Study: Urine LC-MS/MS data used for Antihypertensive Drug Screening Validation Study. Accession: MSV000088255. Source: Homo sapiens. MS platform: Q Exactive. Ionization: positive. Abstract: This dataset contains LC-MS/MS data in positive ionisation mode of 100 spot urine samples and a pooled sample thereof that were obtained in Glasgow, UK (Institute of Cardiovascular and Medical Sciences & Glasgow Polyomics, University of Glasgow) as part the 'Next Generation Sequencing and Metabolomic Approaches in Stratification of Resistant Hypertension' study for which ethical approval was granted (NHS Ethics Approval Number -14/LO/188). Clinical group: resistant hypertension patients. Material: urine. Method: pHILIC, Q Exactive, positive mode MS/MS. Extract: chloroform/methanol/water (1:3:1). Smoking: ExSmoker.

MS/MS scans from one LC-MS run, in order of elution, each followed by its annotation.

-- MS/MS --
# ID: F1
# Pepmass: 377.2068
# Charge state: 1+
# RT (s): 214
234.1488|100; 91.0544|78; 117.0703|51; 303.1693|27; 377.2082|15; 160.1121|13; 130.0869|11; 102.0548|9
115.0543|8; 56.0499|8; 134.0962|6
[M+H]+ of Enalapril (C20H28N2O5); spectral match. CCOC(=O)C(CCc1ccccc1)NC(C)C(=O)N1CCCC1C(=O)O

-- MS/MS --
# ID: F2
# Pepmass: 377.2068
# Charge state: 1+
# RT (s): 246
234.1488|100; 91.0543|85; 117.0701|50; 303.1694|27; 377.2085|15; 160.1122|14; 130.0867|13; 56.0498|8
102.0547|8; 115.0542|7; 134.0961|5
Enalapril, C20H28N2O5, [M+H]+, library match (level 2). SMILES CCOC(=O)C(CCc1ccccc1)NC(C)C(=O)N1CCCC1C(=O)O. (Organic acids and derivatives > Carboxylic acids and derivatives)

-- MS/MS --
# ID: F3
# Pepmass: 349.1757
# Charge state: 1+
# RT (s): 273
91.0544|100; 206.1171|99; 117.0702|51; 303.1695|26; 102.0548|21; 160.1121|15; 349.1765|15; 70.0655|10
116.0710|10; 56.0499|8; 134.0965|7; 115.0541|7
Level 2: Enalaprilat | C18H24N2O5 | [M+H]+ | c1cccc(CCC(NC(C)C(=O)N2CCCC2C(=O)O)C(=O)O)c1. (Organic acids and derivatives / Carboxylic acids and derivatives)

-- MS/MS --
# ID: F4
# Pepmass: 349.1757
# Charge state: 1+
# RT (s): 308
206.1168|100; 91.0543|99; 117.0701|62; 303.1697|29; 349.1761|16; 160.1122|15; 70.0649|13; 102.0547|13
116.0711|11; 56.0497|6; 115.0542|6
Putatively Enalaprilat (C18H24N2O5, [M+H]+): CC(NC(CCc1ccccc1)C(=O)O)C(=O)N1CCCC1C(=O)O Stereochemistry is not determined. Class: Organic acids and derivatives > Carboxylic acids and derivatives.

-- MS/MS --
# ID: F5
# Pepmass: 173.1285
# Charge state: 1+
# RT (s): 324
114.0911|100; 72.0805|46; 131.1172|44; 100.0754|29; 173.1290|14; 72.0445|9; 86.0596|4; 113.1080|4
Putatively N-(4-acetamidobutyl)acetamide (C8H16N2O2, [M+H]+): CC(=O)NCCCCNC(C)=O

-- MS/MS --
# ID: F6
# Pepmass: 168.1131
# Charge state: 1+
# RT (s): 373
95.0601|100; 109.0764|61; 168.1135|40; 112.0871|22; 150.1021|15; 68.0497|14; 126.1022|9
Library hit: CCC(=O)NCCc1c[nH]cn1; C8H13N3O; [M+H]+.

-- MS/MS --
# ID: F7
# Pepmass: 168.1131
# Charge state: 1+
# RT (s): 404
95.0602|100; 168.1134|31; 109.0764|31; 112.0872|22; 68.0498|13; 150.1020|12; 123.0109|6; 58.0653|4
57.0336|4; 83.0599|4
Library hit: CCC(=O)NCCc1c[nH]cn1; C8H13N3O; [M+H]+.

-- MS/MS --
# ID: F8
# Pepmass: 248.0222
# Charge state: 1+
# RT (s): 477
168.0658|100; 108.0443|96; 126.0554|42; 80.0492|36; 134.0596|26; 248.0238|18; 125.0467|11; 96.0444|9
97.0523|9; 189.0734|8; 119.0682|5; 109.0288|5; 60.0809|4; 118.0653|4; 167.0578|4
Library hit: CC(=O)Nc1ccc(OS(=O)(=O)O)cc1O; C8H9NO6S; [M+H]+.

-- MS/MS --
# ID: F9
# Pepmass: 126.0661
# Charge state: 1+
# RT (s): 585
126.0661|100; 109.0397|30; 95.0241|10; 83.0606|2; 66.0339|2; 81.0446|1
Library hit: 2-methoxypyrimidin-4-amine; C5H7N3O; [M+H]+; COc1nccc(N)n1. Could also be 3-Methyl-cytosine (Cn1c(=N)cc[nH]c1=O).

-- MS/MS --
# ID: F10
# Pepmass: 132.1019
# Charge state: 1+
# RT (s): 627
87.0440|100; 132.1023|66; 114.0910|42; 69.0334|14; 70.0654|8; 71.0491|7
C6H13NO2, [M+H]+: C(C)NCCCC(=O)O or an isomer (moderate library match). Could also be 2-(ethylamino)-2-methylpropanoic acid (CCNC(C)(C)C(=O)O).

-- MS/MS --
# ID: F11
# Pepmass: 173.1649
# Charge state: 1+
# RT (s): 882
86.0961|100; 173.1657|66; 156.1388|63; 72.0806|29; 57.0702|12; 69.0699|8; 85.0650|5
[M+H]+ of C9H20N2O; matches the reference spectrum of C(CN)CCCNC(=O)CCC. The isomer C5:0 Putrescine (CCCCC(=O)NCCCCN) fits about as well.

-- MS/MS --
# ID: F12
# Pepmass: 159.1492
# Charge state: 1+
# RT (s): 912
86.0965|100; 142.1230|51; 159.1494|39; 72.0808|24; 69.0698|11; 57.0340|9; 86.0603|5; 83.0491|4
[M+H]+ of putrescine-C4:0 (C8H18N2O); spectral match. CCCC(=O)NCCCCN The isomer C3:0 Cadaverine (CCC(=O)NCCCCCN) fits about as well.

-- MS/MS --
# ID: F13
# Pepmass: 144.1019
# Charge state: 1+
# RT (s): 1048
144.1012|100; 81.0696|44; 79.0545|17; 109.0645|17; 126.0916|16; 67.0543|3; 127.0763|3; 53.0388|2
C7H13NO2, [M+H]+: 2-amino-2-cyclopentylacetic acid or an isomer (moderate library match). NC(C(=O)O)C1CCCC1
